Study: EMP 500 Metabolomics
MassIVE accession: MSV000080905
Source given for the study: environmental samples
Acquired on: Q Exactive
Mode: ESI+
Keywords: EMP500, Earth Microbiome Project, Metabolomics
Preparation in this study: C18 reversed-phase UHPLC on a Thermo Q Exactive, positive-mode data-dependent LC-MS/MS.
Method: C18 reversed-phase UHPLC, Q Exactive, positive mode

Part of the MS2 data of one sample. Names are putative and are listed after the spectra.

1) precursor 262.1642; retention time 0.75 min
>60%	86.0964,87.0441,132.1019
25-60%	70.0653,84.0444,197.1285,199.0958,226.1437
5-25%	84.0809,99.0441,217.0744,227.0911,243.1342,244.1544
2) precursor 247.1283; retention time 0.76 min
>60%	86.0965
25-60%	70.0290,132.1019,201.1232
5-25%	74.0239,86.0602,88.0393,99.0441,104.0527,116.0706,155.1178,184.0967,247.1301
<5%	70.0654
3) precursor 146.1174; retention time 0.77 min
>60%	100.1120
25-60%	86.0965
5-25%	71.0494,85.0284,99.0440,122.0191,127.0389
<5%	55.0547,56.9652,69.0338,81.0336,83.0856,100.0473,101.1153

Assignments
1 (262.1642): Likely formula C12H23NO5 ([M+H]+, ion C12H24NO5+).
Fragment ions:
244.1544: C12H22NO4+ loss of H2O
226.1437: C12H20NO3+ loss of 2 H2O
199.0958: C10H15O4+ loss of C2H9NO
132.1019: C6H14NO2+
99.0441: C5H7O2+
87.0441: C4H7O2+
86.0964: C5H12N+
84.0809: C5H10N+
84.0444: C4H6NO+
70.0653: C4H8N+
2 (247.1283): Likely formula C10H18N2O5 ([M+H]+, ion C10H19N2O5+).
Candidates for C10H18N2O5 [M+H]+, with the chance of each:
beta-Aspartylleucine, CC(C)CC(NC(=O)CC(N)C(=O)O)C(=O)O: 0.43
Asp-Ile, CCC(C)C(NC(=O)C(N)CC(=O)O)C(=O)O: 0.03
other: 0.54
Fragment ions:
247.1301: C10H19N2O5+ precursor
201.1232: C9H17N2O3+ loss of CH2O2
184.0967: C9H14NO3+ loss of CH5NO2
155.1178: C8H15N2O+ loss of C2H4O4
132.1019: C6H14NO2+
116.0706: C5H10NO2+
99.0441: C5H7O2+
88.0393: C3H6NO2+
86.0965: C5H12N+
86.0602: C4H8NO+
74.0239: C2H4NO2+
70.0654: C4H8N+
70.0290: C3H4NO+
3 (146.1174): Ion formula C7H16NO2+; adduct and structure open.
Fragment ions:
100.1120: C6H14N+ loss of CH2O2
86.0965: C5H12N+ loss of C2H4O2
71.0494: C4H7O+ loss of C3H9NO
